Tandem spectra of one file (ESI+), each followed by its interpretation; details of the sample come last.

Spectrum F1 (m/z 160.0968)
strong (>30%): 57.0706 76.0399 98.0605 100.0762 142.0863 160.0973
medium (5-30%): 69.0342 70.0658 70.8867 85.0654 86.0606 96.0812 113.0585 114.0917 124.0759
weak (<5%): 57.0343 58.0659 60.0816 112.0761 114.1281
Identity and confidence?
Composition C7H14NO3+; not identified further. tR 551 s.
Peaks: 160.0973 = C7H14NO3+ precursor; 142.0863 = C7H12NO2+ (H2O lost); 124.0759 = C7H10NO+ (2 H2O lost); 114.0917 = C6H12NO+ (CH2O2 lost); 100.0762 = C5H10NO+ (C2H4O2 lost); 98.0605 = C5H8NO+ (C2H6O2 lost); 96.0812 = C6H10N+ (CH2O2 + H2O lost); 86.0606 = C4H8NO+ (C3H6O2 lost); 85.0654 = C5H9O+ (C2H5NO2 lost); 76.0399 = C2H6NO2+ (C5H8O lost); 70.0658 = C4H8N+ (C3H6O3 lost); 69.0342 = C4H5O+ (C3H9NO2 lost); 58.0659 = C3H8N+; 57.0706 = C4H9+; 57.0343 = C3H5O+

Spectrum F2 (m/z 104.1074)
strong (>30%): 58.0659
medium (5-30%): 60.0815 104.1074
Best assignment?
Composition C5H14NO+; not identified further. Class: Organonitrogen compounds. tR 553 s.
Peaks: 104.1074 = C5H14NO+ precursor; 60.0815 = C3H10N+ (C2H4O lost); 58.0659 = C3H8N+ (C2H6O lost)

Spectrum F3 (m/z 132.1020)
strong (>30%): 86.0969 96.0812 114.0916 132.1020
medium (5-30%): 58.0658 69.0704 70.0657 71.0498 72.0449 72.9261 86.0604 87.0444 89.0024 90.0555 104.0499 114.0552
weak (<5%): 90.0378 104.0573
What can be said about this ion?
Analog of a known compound (CC(CO)NC(C)(C)C(=O)O); mass difference -30.0106, -CH2O. Formula C6H13NO2, [M+H]+. Treat the relationship as a lead only. tR 555 s.
Peaks: 132.1020 = C6H14NO2+ precursor; 114.0916 = C6H12NO+ (H2O lost); 96.0812 = C6H10N+ (2 H2O lost); 90.0555 = C3H8NO2+ (C3H6 lost); 87.0444 = C4H7O2+ (C2H7N lost); 86.0969 = C5H12N+ (CH2O2 lost); 72.0449 = C3H6NO+ (C3H8O lost); 70.0657 = C4H8N+ (C2H6O2 lost); 58.0658 = C3H8N+ (C3H6O2 lost)

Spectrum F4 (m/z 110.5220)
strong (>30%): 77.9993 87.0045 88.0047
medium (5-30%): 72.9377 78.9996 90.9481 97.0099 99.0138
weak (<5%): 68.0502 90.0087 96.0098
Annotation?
Unassigned. tR 556 s.

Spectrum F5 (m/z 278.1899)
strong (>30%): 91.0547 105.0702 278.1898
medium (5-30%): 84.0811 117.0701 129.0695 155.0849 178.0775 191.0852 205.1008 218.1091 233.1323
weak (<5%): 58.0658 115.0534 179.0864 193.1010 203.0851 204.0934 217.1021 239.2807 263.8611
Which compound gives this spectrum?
Amitriptyline, C20H23N, [M+H]+, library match (level 2). SMILES CN(C)CCC=C1c2ccccc2CCc2ccccc21. Compound class: Benzenoids / Dibenzocycloheptenes. tR 557 s.
Peaks: 278.1898 = C20H24N+ precursor; 233.1323 = C18H17+ (C2H7N lost); 218.1091 = C17H14+•; 205.1008 = C16H13+ (*C=C1c2ccccc2CCc2ccccc21); 204.0934 = C16H12+•; 193.1010 = C15H13+ (C5H11N lost); 191.0852 = C15H11+ (C5H13N lost); 179.0864 = C14H11+ (C6H13N lost); 178.0775 = C14H10+•; 155.0849 = C12H11+; 129.0695 = C10H9+; 117.0701 = C9H9+; 115.0534 = C9H7+; 105.0702 = C8H9+; 91.0547 = C7H7+ benzyl/tropylium; 84.0811 = C5H10N+; 58.0658 = C3H8N+ dimethyliminium

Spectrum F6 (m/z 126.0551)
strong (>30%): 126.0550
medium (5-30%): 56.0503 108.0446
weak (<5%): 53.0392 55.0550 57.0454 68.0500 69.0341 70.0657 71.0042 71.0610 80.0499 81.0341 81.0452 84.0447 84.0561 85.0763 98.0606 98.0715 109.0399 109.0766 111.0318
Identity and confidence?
Ion C6H8NO2+, likely [M+H]+ of C6H7NO2; structure open. tR 557 s.
Peaks: 126.0550 = C6H8NO2+ precursor; 108.0446 = C6H6NO+ (H2O lost); 98.0606 = C5H8NO+ (CO lost); 84.0447 = C4H6NO+ (C2H2O lost); 81.0341 = C5H5O+ (CH3NO lost); 80.0499 = C5H6N+ (CH2O2 lost); 70.0657 = C4H8N+ (C2O2 lost); 69.0341 = C4H5O+ (C2H3NO lost); 68.0500 = C4H6N+ (C2H2O2 lost); 56.0503 = C3H6N+ (C3H2O2 lost); 55.0550 = C4H7+ (C2HNO2 lost); 53.0392 = C4H5+ (C2H3NO2 lost)

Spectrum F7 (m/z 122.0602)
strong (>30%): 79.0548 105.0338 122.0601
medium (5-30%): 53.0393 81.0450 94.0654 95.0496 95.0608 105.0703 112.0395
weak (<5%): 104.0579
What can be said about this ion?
Composition C7H8NO+; not identified further. Class: Benzene and substituted derivatives. tR 558 s.
Peaks: 122.0601 = C7H8NO+ precursor; 105.0338 = C7H5O+ (NH3 lost); 95.0496 = C6H7O+ (HCN lost); 94.0654 = C6H8N+ (CO lost); 79.0548 = C6H7+ (HNCO lost); 53.0393 = C4H5+ (C3H3NO lost)

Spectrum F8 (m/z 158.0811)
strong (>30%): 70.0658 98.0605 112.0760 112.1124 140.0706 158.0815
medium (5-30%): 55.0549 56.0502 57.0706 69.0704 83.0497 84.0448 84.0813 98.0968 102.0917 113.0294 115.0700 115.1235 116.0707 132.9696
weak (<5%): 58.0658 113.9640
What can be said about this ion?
Composition C7H12NO3+; not identified further. tR 560 s.
Peaks: 158.0815 = C7H12NO3+ precursor; 140.0706 = C7H10NO2+ (H2O lost); 116.0707 = C5H10NO2+ (C2H2O lost); 112.0760 = C6H10NO+ (CH2O2 lost); 102.0917 = C5H12NO+ (C2O2 lost); 98.0605 = C5H8NO+ (C2H4O2 lost); 84.0813 = C5H10N+ (C2H2O3 lost); 84.0448 = C4H6NO+ (C3H6O2 lost); 83.0497 = C5H7O+ (C2H5NO2 lost); 70.0658 = C4H8N+ (C3H4O3 lost); 69.0704 = C5H9+ (C2H3NO3 lost); 58.0658 = C3H8N+; 57.0706 = C4H9+; 56.0502 = C3H6N+; 55.0549 = C4H7+

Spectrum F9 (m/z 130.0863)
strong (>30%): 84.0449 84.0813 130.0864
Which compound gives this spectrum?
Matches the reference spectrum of Pipecolic acid. Formula C6H11NO2, ion [M+H]+, structure O=C(O)C1CCCCN1. Class: Organic acids and derivatives > Carboxylic acids and derivatives. tR 562 s.
Peaks: 130.0864 = C6H12NO2+ precursor; 84.0813 = C5H10N+ tetrahydropyridinium (piperidine type); 84.0449 = C4H6NO+ (C2H6O lost)

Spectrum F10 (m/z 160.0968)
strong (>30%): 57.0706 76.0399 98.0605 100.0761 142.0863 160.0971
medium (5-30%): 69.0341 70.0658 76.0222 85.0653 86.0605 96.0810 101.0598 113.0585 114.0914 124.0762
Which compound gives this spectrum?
Ion C7H14NO3+, likely [M+H]+ of C7H13NO3; structure open. tR 564 s.
Peaks: 160.0971 = C7H14NO3+ precursor; 142.0863 = C7H12NO2+ (H2O lost); 124.0762 = C7H10NO+ (2 H2O lost); 114.0914 = C6H12NO+ (CH2O2 lost); 101.0598 = C5H9O2+ (C2H5NO lost); 100.0761 = C5H10NO+ (C2H4O2 lost); 98.0605 = C5H8NO+ (C2H6O2 lost); 96.0810 = C6H10N+ (CH2O2 + H2O lost); 86.0605 = C4H8NO+ (C3H6O2 lost); 85.0653 = C5H9O+ (C2H5NO2 lost); 76.0399 = C2H6NO2+ (C5H8O lost); 70.0658 = C4H8N+ (C3H6O3 lost); 69.0341 = C4H5O+ (C3H9NO2 lost); 57.0706 = C4H9+

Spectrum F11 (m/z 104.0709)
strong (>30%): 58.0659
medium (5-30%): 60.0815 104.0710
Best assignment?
Ion C4H10NO2+, likely [M+H]+ of C4H9NO2; structure open. Class: Carboxylic acids and derivatives. tR 566 s.
Peaks: 104.0710 = C4H10NO2+ precursor; 60.0815 = C3H10N+ (CO2 lost); 58.0659 = C3H8N+ (CH2O2 lost)
Chance of each structure for C4H9NO2 [M+H]+: Dimethylglycine, CN(C)CC(=O)O, p=0.30; N-Ethylglycine, CCNCC(=O)O, p=0.08; 3-amino-1-hydroxybutan-2-one, CC(N)C(=O)CO, p=0.06; none of these, p=0.56

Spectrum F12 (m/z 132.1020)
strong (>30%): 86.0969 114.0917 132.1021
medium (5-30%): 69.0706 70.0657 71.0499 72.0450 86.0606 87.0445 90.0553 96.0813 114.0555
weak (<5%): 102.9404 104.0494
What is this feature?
Ion C6H14NO2+, likely [M+H]+ of C6H13NO2; structure open. Class: Carboxylic acids and derivatives. tR 566 s.
Peaks: 132.1021 = C6H14NO2+ precursor; 114.0917 = C6H12NO+ (H2O lost); 96.0813 = C6H10N+ (2 H2O lost); 90.0553 = C3H8NO2+ (C3H6 lost); 87.0445 = C4H7O2+ (C2H7N lost); 86.0969 = C5H12N+ (CH2O2 lost); 86.0606 = C4H8NO+ (C2H6O lost); 72.0450 = C3H6NO+ (C3H8O lost); 71.0499 = C4H7O+ (C2H7NO lost); 70.0657 = C4H8N+ (C2H6O2 lost); 69.0706 = C5H9+ (CH5NO2 lost)

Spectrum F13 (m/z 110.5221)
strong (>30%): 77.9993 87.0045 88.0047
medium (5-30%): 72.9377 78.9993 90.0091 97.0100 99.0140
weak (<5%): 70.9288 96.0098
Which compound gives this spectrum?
Unknown. tR 567 s.

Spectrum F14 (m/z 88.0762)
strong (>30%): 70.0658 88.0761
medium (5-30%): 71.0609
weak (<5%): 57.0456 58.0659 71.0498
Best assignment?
Ion C4H10NO+, likely [M+H]+ of C4H9NO; structure open. tR 568 s.
Peaks: 88.0761 = C4H10NO+ precursor; 71.0498 = C4H7O+ (NH3 lost); 70.0658 = C4H8N+ (H2O lost); 58.0659 = C3H8N+ (CH2O lost)
Chance of each structure for C4H9NO [M+H]+: 3-iminobutan-2-ol, CC(=N)C(C)O, p=0.06; 4-iminobutan-2-ol, CC(O)CC=N, p=0.06; 4-iminobutan-1-ol, N=CCCCO, p=0.05; none of these, p=0.83

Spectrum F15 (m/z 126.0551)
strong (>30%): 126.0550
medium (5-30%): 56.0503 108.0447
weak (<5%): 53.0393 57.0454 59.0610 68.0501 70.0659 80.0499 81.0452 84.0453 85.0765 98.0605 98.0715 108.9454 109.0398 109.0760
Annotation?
Ion C6H8NO2+, likely [M+H]+ of C6H7NO2; structure open. tR 570 s.
Peaks: 126.0550 = C6H8NO2+ precursor; 108.0447 = C6H6NO+ (H2O lost); 98.0605 = C5H8NO+ (CO lost); 84.0453 = C4H6NO+ (C2H2O lost); 80.0499 = C5H6N+ (CH2O2 lost); 70.0659 = C4H8N+ (C2O2 lost); 68.0501 = C4H6N+ (C2H2O2 lost); 56.0503 = C3H6N+ (C3H2O2 lost); 53.0393 = C4H5+ (C2H3NO2 lost)

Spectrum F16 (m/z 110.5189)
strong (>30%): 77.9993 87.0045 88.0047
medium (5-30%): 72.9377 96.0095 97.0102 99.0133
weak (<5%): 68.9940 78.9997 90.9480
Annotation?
No confident match or formula. tR 571 s.

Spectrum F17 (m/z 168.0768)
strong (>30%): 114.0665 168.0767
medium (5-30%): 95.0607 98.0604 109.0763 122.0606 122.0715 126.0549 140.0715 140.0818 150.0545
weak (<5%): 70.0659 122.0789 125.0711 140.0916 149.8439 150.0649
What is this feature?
Composition C7H10N3O2+; not identified further. tR 575 s.
Peaks: 168.0767 = C7H10N3O2+ precursor; 140.0818 = C6H10N3O+ (CO lost); 126.0549 = C6H8NO2+ (CH2N2 lost); 125.0711 = C6H9N2O+ (HNCO lost); 122.0715 = C6H8N3+ (CH2O2 lost); 114.0665 = C4H8N3O+ (C3H2O lost); 109.0763 = C6H9N2+ (CHNO2 lost); 98.0604 = C5H8NO+ (C2H2N2O lost); 95.0607 = C5H7N2+ (C2H3NO2 lost); 70.0659 = C4H8N+ (C3H2N2O2 lost)

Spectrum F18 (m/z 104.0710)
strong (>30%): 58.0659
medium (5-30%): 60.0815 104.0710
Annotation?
Ion C4H10NO2+, likely [M+H]+ of C4H9NO2; structure open. Class: Carboxylic acids and derivatives. tR 577 s.
Peaks: 104.0710 = C4H10NO2+ precursor; 60.0815 = C3H10N+ (CO2 lost); 58.0659 = C3H8N+ (CH2O2 lost)
Chance of each structure for C4H9NO2 [M+H]+: Dimethylglycine, CN(C)CC(=O)O, p=0.30; N-Ethylglycine, CCNCC(=O)O, p=0.06; 3-amino-1-hydroxybutan-2-one, CC(N)C(=O)CO, p=0.04; none of these, p=0.60

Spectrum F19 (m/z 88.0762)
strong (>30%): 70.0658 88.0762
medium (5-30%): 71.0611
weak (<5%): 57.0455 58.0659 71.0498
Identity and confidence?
Ion C4H10NO+, likely [M+H]+ of C4H9NO; structure open. tR 579 s.
Peaks: 88.0762 = C4H10NO+ precursor; 71.0498 = C4H7O+ (NH3 lost); 70.0658 = C4H8N+ (H2O lost); 58.0659 = C3H8N+ (CH2O lost)
Chance of each structure for C4H9NO [M+H]+: 3-iminobutan-2-ol, CC(=N)C(C)O, p=0.06; 4-iminobutan-2-ol, CC(O)CC=N, p=0.06; 4-iminobutan-1-ol, N=CCCCO, p=0.05; none of these, p=0.83

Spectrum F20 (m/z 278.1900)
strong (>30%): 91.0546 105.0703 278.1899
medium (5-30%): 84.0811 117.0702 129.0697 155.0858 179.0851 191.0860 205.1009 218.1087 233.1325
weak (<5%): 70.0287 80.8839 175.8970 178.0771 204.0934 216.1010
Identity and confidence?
C20H23N, seen as [M+H]+. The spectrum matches Amitriptyline, CN(C)CCC=C1c2ccccc2CCc2ccccc21 (MSI level 2). Class: Benzenoids > Dibenzocycloheptenes. tR 579 s.
Peaks: 278.1899 = C20H24N+ precursor; 233.1325 = C18H17+ (C2H7N lost); 218.1087 = C17H14+•; 205.1009 = C16H13+ (*C=C1c2ccccc2CCc2ccccc21); 191.0860 = C15H11+ (C5H13N lost); 179.0851 = C14H11+ (C6H13N lost); 155.0858 = C12H11+; 129.0697 = C10H9+; 117.0702 = C9H9+; 105.0703 = C8H9+; 91.0546 = C7H7+ benzyl/tropylium; 84.0811 = C5H10N+

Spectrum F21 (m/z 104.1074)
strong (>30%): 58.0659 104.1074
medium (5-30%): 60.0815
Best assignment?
Composition C5H14NO+; not identified further. Class: Organonitrogen compounds. tR 580 s.
Peaks: 104.1074 = C5H14NO+ precursor; 60.0815 = C3H10N+ (C2H4O lost); 58.0659 = C3H8N+ (C2H6O lost)

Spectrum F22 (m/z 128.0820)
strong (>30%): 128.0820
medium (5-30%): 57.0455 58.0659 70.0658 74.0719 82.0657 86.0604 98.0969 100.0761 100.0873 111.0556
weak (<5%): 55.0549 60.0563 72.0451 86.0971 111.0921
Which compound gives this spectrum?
Composition C5H10N3O+; not identified further. tR 581 s.
Peaks: 128.0820 = C5H10N3O+ precursor; 111.0556 = C5H7N2O+ (NH3 lost); 100.0873 = C4H10N3+ (CO lost); 86.0604 = C4H8NO+ (CH2N2 lost); 72.0451 = C3H6NO+ (C2H4N2 lost); 70.0658 = C4H8N+ (CH2N2O lost); 58.0659 = C3H8N+ (C2H2N2O lost); 57.0455 = C2H5N2+ (C3H5NO lost); 55.0549 = C4H7+ (CH3N3O lost)

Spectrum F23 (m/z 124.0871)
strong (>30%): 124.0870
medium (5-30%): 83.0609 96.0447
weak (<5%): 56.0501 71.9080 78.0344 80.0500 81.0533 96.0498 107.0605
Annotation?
Composition C6H10N3+; not identified further. tR 584 s.
Peaks: 124.0870 = C6H10N3+ precursor; 107.0605 = C6H7N2+ (NH3 lost); 83.0609 = C4H7N2+ (C2H3N lost); 80.0500 = C5H6N+ (CH4N2 lost); 78.0344 = C5H4N+ (CH6N2 lost); 56.0501 = C3H6N+ (C3H4N2 lost)

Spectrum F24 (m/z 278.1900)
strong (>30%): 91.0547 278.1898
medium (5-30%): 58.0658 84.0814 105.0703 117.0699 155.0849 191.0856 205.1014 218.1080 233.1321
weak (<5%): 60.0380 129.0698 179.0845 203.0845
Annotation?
[M+H]+ of Amitriptyline (C20H23N); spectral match. CN(C)CCC=C1c2ccccc2CCc2ccccc21 Regioisomers cannot be ruled out by MS2. Compound class: Benzenoids > Dibenzocycloheptenes. tR 590 s.
Peaks: 278.1898 = C20H24N+ precursor; 233.1321 = C18H17+ (C2H7N lost); 218.1080 = C17H14+•; 205.1014 = C16H13+ (*C=C1c2ccccc2CCc2ccccc21); 191.0856 = C15H11+ (C5H13N lost); 155.0849 = C12H11+; 129.0698 = C10H9+; 117.0699 = C9H9+; 105.0703 = C8H9+; 91.0547 = C7H7+ benzyl/tropylium; 84.0814 = C5H10N+; 58.0658 = C3H8N+ dimethyliminium

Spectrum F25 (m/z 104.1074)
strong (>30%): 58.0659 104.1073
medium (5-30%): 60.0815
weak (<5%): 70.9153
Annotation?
Composition C5H14NO+; not identified further. Class: Organonitrogen compounds. tR 590 s.
Peaks: 104.1073 = C5H14NO+ precursor; 60.0815 = C3H10N+ (C2H4O lost); 58.0659 = C3H8N+ (C2H6O lost)

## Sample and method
Instrument: Q Exactive Plus
Study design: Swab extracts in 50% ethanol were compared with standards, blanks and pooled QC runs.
Run type: standard
Material: carnitine standard
Method: positive mode, Q Exactive Plus
Study: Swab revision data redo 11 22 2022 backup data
